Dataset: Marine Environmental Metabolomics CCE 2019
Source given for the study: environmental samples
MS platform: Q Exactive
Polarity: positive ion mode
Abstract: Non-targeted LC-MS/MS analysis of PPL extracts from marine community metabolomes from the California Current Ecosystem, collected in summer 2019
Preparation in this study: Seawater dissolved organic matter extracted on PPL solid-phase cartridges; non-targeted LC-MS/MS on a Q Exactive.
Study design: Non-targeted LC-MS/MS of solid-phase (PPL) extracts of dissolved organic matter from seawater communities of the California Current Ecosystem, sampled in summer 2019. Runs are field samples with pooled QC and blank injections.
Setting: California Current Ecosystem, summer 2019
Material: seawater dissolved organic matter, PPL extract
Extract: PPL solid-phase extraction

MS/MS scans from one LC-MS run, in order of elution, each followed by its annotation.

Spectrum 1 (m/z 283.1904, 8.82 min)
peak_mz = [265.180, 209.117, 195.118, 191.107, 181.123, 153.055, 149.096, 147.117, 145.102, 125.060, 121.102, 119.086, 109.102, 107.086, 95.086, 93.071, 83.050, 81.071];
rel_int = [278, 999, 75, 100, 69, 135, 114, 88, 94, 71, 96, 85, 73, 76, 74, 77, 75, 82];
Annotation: Ion C16H27O4+, likely [M+H]+ of C16H26O4; structure open. (p = 0.86).
Fragment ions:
81.071: C6H9+
83.050: C5H7O+
93.071: C7H9+
95.086: C7H11+
107.086: C8H11+
109.102: C8H13+
119.086: C9H11+
121.102: C9H13+
125.060: C7H9O2+
147.117: C11H15+
149.096: C10H13O+
153.055: C8H9O3+
181.123: C11H17O2+
195.118: C15H15+ (loss of CH12O4)
209.117: C12H17O3+ (loss of C4H10O)
265.180: C16H25O3+ (loss of H2O)

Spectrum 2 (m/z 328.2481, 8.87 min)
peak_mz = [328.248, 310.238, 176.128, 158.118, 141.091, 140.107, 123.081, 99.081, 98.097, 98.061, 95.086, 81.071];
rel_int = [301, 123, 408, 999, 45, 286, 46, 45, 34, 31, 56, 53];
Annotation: Level 3: C18H33NO4 | [M+H]+ | CC(C)CC1NC(=O)CCCCCCCC(C)OC(=O)CC1O or isomer.
Fragment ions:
123.081: C8H11O+
140.107: C8H14NO+
158.118: C8H16NO2+
176.128: C8H18NO3+
310.238: C18H32NO3+ (loss of H2O)
328.248: C18H34NO4+ (precursor)

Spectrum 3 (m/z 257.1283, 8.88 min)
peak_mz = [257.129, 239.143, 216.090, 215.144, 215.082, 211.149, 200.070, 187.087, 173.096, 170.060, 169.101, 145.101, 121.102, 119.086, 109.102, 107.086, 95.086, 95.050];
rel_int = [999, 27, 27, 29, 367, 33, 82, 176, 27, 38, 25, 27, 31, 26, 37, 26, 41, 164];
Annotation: Composition C15H17N2O2+; not identified further. (p = 0.99).
Fragment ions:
95.050: C6H7O+
95.086: C7H11+
107.086: C8H11+
109.102: C8H13+
119.086: C9H11+
121.102: C9H13+
169.101: C13H13+ (loss of C2H4N2O2)
170.060: C11H8NO+ (loss of C4H9NO)
173.096: C12H13O+ (loss of C3H4N2O)
187.087: C11H11N2O+ (loss of C4H6O)
200.070: C12H10NO2+ (loss of C3H7N)
215.082: C12H11N2O2+ (loss of C3H6)
257.129: C15H17N2O2+ (precursor)

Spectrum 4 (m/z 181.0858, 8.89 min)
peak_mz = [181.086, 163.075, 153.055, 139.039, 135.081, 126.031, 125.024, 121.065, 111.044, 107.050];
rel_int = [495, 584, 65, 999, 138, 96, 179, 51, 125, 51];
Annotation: Composition C10H13O3+; not identified further. (p = 1.00).
Fragment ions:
107.050: C7H7O+ (loss of C3H6O2)
111.044: C6H7O2+ (loss of C4H6O)
121.065: C8H9O+ (loss of C2H4O2)
125.024: C6H5O3+ (loss of C4H8)
135.081: C9H11O+ (loss of CH2O2)
139.039: C7H7O3+ (loss of C3H6)
153.055: C8H9O3+ (loss of C2H4)
163.075: C10H11O2+ (loss of H2O)
181.086: C10H13O3+ (precursor)

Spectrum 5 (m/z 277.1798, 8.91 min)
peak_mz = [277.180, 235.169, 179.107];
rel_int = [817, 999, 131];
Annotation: Composition C17H25O3+; not identified further. (p = 0.99).
Fragment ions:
179.107: C11H15O2+ (loss of C6H10O)
235.169: C15H23O2+ (loss of C2H2O)
277.180: C17H25O3+ (precursor)

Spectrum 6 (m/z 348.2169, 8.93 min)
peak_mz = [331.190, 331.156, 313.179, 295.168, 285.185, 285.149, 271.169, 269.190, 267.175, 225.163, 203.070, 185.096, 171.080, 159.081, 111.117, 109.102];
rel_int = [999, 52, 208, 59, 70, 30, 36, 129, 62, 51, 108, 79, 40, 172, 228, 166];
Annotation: Ion C20H30NO4+, likely [M+NH4]+ of C20H26O4; structure open. (p = 0.99).
Fragment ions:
109.102: C8H13+
111.117: C8H15+
159.081: C11H11O+
171.080: C12H11O+
185.096: C13H13O+
203.070: C12H11O3+
267.175: C19H23O+ (loss of CH7NO3)
269.190: C19H25O+ (loss of CH5NO3)
285.185: C19H25O2+ (loss of CH5NO2)
331.190: C20H27O4+ (loss of NH3)

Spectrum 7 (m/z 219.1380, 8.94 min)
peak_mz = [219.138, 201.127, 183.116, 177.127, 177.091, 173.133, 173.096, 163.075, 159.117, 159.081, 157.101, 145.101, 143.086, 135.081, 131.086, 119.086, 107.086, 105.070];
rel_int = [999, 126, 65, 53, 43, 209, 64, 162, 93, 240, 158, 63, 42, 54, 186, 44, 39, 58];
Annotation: Composition C14H19O2+; not identified further. (p = 1.00).
Fragment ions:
105.070: C8H9+
107.086: C8H11+
119.086: C9H11+
131.086: C10H11+ (loss of C4H8O2)
135.081: C9H11O+ (loss of C5H8O)
143.086: C11H11+ (loss of C3H8O2)
157.101: C12H13+ (loss of C2H6O2)
159.081: C11H11O+ (loss of C3H8O)
159.117: C12H15+ (loss of C2H4O2)
163.075: C10H11O2+ (loss of C4H8)
173.096: C12H13O+ (loss of C2H6O)
173.133: C13H17+ (loss of CH2O2)
177.091: C11H13O2+ (loss of C3H6)
177.127: C12H17O+ (loss of C2H2O)
183.116: C14H15+ (loss of 2 H2O)
201.127: C14H17O+ (loss of H2O)
219.138: C14H19O2+ (precursor)

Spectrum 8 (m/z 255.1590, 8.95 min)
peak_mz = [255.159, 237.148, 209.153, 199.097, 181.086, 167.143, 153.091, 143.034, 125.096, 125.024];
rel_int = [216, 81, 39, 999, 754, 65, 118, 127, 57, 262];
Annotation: Composition C14H23O4+; not identified further. (p = 0.99).
Fragment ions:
125.024: C6H5O3+
125.096: C8H13O+
143.034: C6H7O4+
153.091: C9H13O2+
167.143: C11H19O+ (loss of C3H4O3)
181.086: C10H13O3+ (loss of C4H10O)
199.097: C10H15O4+ (loss of C4H8)
237.148: C14H21O3+ (loss of H2O)
255.159: C14H23O4+ (precursor)

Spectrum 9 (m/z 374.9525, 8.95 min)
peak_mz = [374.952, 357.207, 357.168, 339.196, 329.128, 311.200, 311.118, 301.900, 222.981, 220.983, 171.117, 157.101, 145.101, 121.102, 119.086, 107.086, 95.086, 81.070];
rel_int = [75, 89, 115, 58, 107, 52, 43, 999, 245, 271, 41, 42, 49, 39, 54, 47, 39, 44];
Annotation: No annotation.

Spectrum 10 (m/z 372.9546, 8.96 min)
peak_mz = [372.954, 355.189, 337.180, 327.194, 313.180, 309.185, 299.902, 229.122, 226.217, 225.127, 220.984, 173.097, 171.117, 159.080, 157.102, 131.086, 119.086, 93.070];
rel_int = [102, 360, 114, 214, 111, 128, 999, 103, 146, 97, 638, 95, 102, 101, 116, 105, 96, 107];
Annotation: Ion C13H15Br2N2O+, likely [M+H]+ of C13H14Br2N2O; structure open. (p = 0.95).
Fragment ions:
93.070: C7H9+
119.086: C9H11+
131.086: C10H11+
157.102: C12H13+
159.080: C11H11O+
171.117: C13H15+
173.097: C12H13O+
220.984: C10H8BrN+•
299.902: C10H8Br2N+ (loss of C3H7NO)
372.954: C13H15Br2N2O+ (precursor)

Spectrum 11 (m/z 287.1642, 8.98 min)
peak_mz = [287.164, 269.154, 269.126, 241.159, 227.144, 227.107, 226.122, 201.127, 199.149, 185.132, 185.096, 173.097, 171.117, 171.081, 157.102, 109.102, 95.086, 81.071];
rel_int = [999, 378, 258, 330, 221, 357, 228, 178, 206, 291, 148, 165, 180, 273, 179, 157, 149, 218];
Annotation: Composition C18H23O3+; not identified further. (p = 1.00).
Fragment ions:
81.071: C6H9+
95.086: C7H11+
109.102: C8H13+
157.102: C12H13+
171.081: C12H11O+
171.117: C13H15+
173.097: C12H13O+
185.096: C13H13O+
185.132: C14H17+
199.149: C15H19+ (loss of C3H4O3)
201.127: C14H17O+ (loss of C4H6O2)
227.107: C15H15O2+ (loss of C3H8O)
227.144: C16H19O+ (loss of C2H4O2)
241.159: C17H21O+ (loss of CH2O2)
269.154: C18H21O2+ (loss of H2O)
287.164: C18H23O3+ (precursor)

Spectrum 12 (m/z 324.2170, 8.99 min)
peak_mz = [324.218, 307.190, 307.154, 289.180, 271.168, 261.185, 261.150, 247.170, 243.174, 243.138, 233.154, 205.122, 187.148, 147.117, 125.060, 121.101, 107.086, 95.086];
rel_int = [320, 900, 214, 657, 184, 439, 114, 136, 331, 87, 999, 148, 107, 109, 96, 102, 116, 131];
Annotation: Ion C18H30NO4+, likely [M+NH4]+ of C18H26O4; structure open. (p = 0.96).
Fragment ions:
95.086: C7H11+
107.086: C8H11+
121.101: C9H13+
125.060: C7H9O2+
147.117: C11H15+
187.148: C14H19+
205.122: C13H17O2+
233.154: C15H21O2+ (loss of C3H9NO2)
243.138: C16H19O2+ (loss of C2H11NO2)
247.170: C16H23O2+ (loss of C2H7NO2)
261.150: C16H21O3+ (loss of C2H9NO)
261.185: C17H25O2+ (loss of CH5NO2)
307.190: C18H27O4+ (loss of NH3)
324.218: C18H30NO4+ (precursor)

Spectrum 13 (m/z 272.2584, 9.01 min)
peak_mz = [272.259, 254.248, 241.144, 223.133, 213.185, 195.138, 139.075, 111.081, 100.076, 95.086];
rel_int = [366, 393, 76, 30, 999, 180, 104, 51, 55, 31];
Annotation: Composition C16H34NO2+; not identified further. (p = 1.00).
Fragment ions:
100.076: C5H10NO+
111.081: C7H11O+
213.185: C13H25O2+ (loss of C3H9N)
254.248: C16H32NO+ (loss of H2O)
272.259: C16H34NO2+ (precursor)

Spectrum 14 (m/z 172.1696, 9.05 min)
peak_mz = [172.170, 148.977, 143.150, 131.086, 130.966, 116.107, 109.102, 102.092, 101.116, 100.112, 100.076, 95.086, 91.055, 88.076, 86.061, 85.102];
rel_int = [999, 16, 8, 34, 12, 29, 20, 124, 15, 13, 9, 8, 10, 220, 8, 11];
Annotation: Ion C10H22NO+, likely [M+H]+ of C10H21NO; structure open. (p = 0.96).
Possible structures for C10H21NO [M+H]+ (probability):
Decanamide, CCCCCCCCCC(N)=O, p=12%
N,N-Dimethyloctanamide, CCCCCCCC(=O)N(C)C, p=7%
something else, p=81%
Fragment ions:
85.102: C6H13+ (loss of C4H9NO)
88.076: C4H10NO+ (loss of C6H12)
100.076: C5H10NO+ (loss of C5H12)
100.112: C6H14N+ (loss of C4H8O)
102.092: C5H12NO+ (loss of C5H10)
109.102: C8H13+ (loss of C2H9NO)
116.107: C6H14NO+ (loss of C4H8)
172.170: C10H22NO+ (precursor)

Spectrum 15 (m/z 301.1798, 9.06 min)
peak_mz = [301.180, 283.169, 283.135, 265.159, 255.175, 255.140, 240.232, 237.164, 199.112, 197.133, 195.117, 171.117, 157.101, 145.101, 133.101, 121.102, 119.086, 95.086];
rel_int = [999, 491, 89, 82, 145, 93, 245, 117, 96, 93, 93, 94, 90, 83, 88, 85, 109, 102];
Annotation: Composition C19H25O3+; not identified further. (p = 1.00).
Fragment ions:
95.086: C7H11+
119.086: C9H11+
121.102: C9H13+
157.101: C12H13+
171.117: C13H15+
195.117: C15H15+
197.133: C15H17+
199.112: C14H15O+
237.164: C18H21+ (loss of CH2O2 + H2O)
255.175: C18H23O+ (loss of CH2O2)
265.159: C19H21O+ (loss of 2 H2O)
283.169: C19H23O2+ (loss of H2O)
301.180: C19H25O3+ (precursor)

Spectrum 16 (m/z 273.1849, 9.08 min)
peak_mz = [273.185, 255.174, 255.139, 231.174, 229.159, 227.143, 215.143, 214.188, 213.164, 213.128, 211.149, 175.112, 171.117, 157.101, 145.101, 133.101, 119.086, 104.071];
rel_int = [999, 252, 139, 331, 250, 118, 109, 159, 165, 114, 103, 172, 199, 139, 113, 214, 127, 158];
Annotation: Composition C18H25O2+; not identified further. (p = 1.00).
Fragment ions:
119.086: C9H11+
157.101: C12H13+
171.117: C13H15+
175.112: C12H15O+ (loss of C6H10O)
211.149: C16H19+ (loss of C2H6O2)
213.128: C15H17O+ (loss of C3H8O)
213.164: C16H21+ (loss of C2H4O2)
215.143: C15H19O+ (loss of C3H6O)
227.143: C16H19O+ (loss of C2H6O)
229.159: C16H21O+ (loss of C2H4O)
231.174: C16H23O+ (loss of C2H2O)
255.174: C18H23O+ (loss of H2O)
273.185: C18H25O2+ (precursor)

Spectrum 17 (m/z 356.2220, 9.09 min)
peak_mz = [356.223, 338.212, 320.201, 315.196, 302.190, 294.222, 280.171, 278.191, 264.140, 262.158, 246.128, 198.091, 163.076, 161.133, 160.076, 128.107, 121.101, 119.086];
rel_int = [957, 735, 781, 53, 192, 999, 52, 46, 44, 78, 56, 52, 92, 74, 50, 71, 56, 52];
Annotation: Composition C22H30NO3+; not identified further. (p = 1.00).
Fragment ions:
119.086: C9H11+
121.101: C9H13+
128.107: C7H14NO+
160.076: C10H10NO+
161.133: C12H17+
163.076: C10H11O2+
198.091: C13H12NO+
278.191: C20H24N+ (loss of C2H6O3)
280.171: C19H22NO+ (loss of C3H8O2)
294.222: C21H28N+ (loss of CH2O3)
302.190: C22H24N+ (loss of 3 H2O)
315.196: C20H27O3+ (loss of C2H3N)
320.201: C22H26NO+ (loss of 2 H2O)
338.212: C22H28NO2+ (loss of H2O)
356.223: C22H30NO3+ (precursor)

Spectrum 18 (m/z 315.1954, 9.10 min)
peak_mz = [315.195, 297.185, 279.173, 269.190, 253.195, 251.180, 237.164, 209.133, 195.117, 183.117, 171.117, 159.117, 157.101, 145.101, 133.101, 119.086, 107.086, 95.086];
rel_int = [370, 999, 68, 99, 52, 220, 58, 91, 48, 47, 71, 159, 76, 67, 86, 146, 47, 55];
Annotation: Composition C20H27O3+; not identified further. (p = 1.00).
Fragment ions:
95.086: C7H11+
107.086: C8H11+
119.086: C9H11+
157.101: C12H13+
159.117: C12H15+
171.117: C13H15+
183.117: C14H15+
195.117: C15H15+
209.133: C16H17+
237.164: C18H21+ (loss of C2H6O3)
251.180: C19H23+ (loss of CH2O2 + H2O)
253.195: C19H25+ (loss of CH2O3)
269.190: C19H25O+ (loss of CH2O2)
297.185: C20H25O2+ (loss of H2O)
315.195: C20H27O3+ (precursor)

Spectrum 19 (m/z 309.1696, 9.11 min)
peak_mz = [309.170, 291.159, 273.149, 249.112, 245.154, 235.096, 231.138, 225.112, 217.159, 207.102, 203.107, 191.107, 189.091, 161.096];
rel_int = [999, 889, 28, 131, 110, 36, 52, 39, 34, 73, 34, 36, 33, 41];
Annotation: Ion C17H25O5+, likely [M+H]+ of C17H24O5; structure open. (p = 0.99).
Fragment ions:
161.096: C11H13O+
191.107: C12H15O2+
207.102: C12H15O3+
225.112: C12H17O4+ (loss of C5H8O)
231.138: C15H19O2+ (loss of C2H6O3)
235.096: C13H15O4+ (loss of C4H10O)
245.154: C16H21O2+ (loss of CH2O2 + H2O)
249.112: C14H17O4+ (loss of C3H8O)
291.159: C17H23O4+ (loss of H2O)
309.170: C17H25O5+ (precursor)

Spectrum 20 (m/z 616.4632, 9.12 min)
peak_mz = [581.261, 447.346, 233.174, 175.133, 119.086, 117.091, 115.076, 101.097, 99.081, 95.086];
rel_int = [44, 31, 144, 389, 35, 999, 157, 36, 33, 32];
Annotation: [M+NH4]+ of C30H62O11: PPG (10), CC(O)COC(C)COC(C)COC(C)COC(C)COC(C)COC(C)COC(C)COC(C)COC(C)CO, or an isomer much like it. (p = 0.93).
Possible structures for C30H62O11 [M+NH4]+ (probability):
PPG (10), CC(O)COC(C)COC(C)COC(C)COC(C)COC(C)COC(C)COC(C)COC(C)COC(C)CO, p=47%
CC(O)COC(C)COC(C)COC(C)COC(C)COCC(C)OCC(C)OCC(C)OCC(C)OCC(C)O, p=10%
something else, p=43%
Fragment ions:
115.076: C6H11O2+
117.091: C6H13O2+
175.133: C9H19O3+

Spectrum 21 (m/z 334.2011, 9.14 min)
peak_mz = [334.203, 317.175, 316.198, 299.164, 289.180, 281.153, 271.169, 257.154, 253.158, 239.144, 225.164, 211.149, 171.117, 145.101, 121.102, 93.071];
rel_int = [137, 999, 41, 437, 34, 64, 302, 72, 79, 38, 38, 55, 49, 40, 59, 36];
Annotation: Ion C19H28NO4+, likely [M+NH4]+ of C19H24O4; structure open. (p = 0.99).
Fragment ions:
121.102: C9H13+
171.117: C13H15+
211.149: C16H19+
257.154: C17H21O2+ (loss of C2H7NO2)
271.169: C18H23O2+ (loss of CH5NO2)
299.164: C19H23O3+ (loss of H2O + NH3)
317.175: C19H25O4+ (loss of NH3)
334.203: C19H28NO4+ (precursor)

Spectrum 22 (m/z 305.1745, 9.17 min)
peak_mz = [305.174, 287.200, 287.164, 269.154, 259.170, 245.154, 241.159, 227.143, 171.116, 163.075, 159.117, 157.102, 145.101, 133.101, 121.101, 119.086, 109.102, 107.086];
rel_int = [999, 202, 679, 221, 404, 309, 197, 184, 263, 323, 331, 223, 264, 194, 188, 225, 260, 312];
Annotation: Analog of parthenolide (C=C1C(=O)OC2C1CCC(C)=CCCC1(C)OC21); mass difference +56.0262, +C3H4O. That gives C18H24O4 ([M+H]+). The scaffold is a hypothesis.
Fragment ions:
107.086: C8H11+
109.102: C8H13+
119.086: C9H11+
121.101: C9H13+
157.102: C12H13+
159.117: C12H15+
171.116: C13H15+
227.143: C16H19O+ (loss of C2H6O3)
241.159: C17H21O+ (loss of CH2O2 + H2O)
245.154: C16H21O2+ (loss of C2H4O2)
259.170: C17H23O2+ (loss of CH2O2)
269.154: C18H21O2+ (loss of 2 H2O)
287.164: C18H23O3+ (loss of H2O)
305.174: C18H25O4+ (precursor)

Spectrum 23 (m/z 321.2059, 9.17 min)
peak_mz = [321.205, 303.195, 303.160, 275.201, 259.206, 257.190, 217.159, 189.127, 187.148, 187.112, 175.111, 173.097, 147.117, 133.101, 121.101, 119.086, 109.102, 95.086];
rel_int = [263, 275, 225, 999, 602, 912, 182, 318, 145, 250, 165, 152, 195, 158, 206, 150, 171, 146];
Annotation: Ion C19H29O4+, likely [M+H]+ of C19H28O4; structure open. (p = 0.88).
Fragment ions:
95.086: C7H11+
109.102: C8H13+
119.086: C9H11+
121.101: C9H13+
147.117: C11H15+
173.097: C12H13O+
175.111: C12H15O+
187.112: C13H15O+
187.148: C14H19+
189.127: C13H17O+
217.159: C15H21O+
257.190: C18H25O+ (loss of CH2O2 + H2O)
259.206: C18H27O+ (loss of CH2O3)
275.201: C18H27O2+ (loss of CH2O2)
303.195: C19H27O3+ (loss of H2O)
321.205: C19H29O4+ (precursor)

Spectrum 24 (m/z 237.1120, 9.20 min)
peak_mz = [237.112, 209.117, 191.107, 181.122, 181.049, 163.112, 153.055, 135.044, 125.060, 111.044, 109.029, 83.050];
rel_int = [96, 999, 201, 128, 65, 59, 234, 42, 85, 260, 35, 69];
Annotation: Composition C13H17O4+; not identified further. (p = 0.99).
Possible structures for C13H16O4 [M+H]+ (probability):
CC1(C)CC(=O)C2=C(C1)OC1OC(=O)CC21C, p=6%
CC1(C)CC(=O)C2=C(C1)OC1(CCC(=O)O1)C2, p=6%
something else, p=88%
Fragment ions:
83.050: C5H7O+
111.044: C6H7O2+
125.060: C7H9O2+
135.044: C8H7O2+
153.055: C8H9O3+ (loss of C5H8O)
163.112: C11H15O+ (loss of C2H2O3)
181.049: C9H9O4+ (loss of C4H8)
181.122: C11H17O2+ (loss of C2O2)
191.107: C12H15O2+ (loss of CH2O2)
209.117: C12H17O3+ (loss of CO)
237.112: C13H17O4+ (precursor)

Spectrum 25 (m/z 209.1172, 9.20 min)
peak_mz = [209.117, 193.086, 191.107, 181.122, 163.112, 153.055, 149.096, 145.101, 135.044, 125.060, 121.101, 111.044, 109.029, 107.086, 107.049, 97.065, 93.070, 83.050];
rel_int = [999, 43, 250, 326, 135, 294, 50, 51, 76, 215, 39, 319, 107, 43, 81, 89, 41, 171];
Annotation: Composition C12H17O3+; not identified further. (p = 1.00).
Fragment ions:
83.050: C5H7O+
93.070: C7H9+
97.065: C6H9O+
107.049: C7H7O+
107.086: C8H11+
109.029: C6H5O2+
111.044: C6H7O2+ (loss of C6H10O)
121.101: C9H13+ (loss of C3H4O3)
125.060: C7H9O2+ (loss of C5H8O)
135.044: C8H7O2+ (loss of C4H10O)
149.096: C10H13O+ (loss of C2H4O2)
153.055: C8H9O3+ (loss of C4H8)
163.112: C11H15O+ (loss of CH2O2)
181.122: C11H17O2+ (loss of CO)
191.107: C12H15O2+ (loss of H2O)
193.086: C11H13O3+ (loss of CH4)
209.117: C12H17O3+ (precursor)

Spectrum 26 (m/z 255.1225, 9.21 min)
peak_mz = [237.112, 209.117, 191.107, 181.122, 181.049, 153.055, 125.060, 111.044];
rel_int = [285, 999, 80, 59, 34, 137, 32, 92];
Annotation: Composition C13H19O5+; not identified further. (p = 1.00).
Fragment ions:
111.044: C6H7O2+
153.055: C8H9O3+
181.122: C11H17O2+ (loss of C2H2O3)
191.107: C12H15O2+ (loss of CH2O2 + H2O)
209.117: C12H17O3+ (loss of CH2O2)
237.112: C13H17O4+ (loss of H2O)

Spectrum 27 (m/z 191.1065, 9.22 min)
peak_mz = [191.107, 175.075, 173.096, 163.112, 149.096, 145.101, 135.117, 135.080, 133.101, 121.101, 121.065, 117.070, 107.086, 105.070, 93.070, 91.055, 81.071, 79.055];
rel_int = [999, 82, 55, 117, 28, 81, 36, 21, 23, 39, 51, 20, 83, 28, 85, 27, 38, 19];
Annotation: Composition C12H15O2+; not identified further. (p = 1.00) Possibly an in-source product of 24.
Fragment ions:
79.055: C6H7+
81.071: C6H9+
91.055: C7H7+
93.070: C7H9+ (loss of C5H6O2)
105.070: C8H9+ (loss of C4H6O2)
107.086: C8H11+ (loss of C4H4O2)
117.070: C9H9+ (loss of C3H6O2)
121.065: C8H9O+ (loss of C4H6O)
121.101: C9H13+ (loss of C3H2O2)
135.080: C9H11O+ (loss of C3H4O)
135.117: C10H15+ (loss of C2O2)
149.096: C10H13O+ (loss of C2H2O)
163.112: C11H15O+ (loss of CO)
173.096: C12H13O+ (loss of H2O)
175.075: C11H11O2+ (loss of CH4)
191.107: C12H15O2+ (precursor)

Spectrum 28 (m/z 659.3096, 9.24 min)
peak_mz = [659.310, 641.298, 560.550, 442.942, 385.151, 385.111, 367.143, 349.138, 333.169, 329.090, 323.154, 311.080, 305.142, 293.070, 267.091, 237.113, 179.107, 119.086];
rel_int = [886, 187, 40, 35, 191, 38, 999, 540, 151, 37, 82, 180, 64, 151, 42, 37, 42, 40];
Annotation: No annotation.

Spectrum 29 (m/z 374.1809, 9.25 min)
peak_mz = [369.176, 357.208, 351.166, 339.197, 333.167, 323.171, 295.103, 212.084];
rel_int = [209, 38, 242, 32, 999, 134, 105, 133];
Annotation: Unassigned.
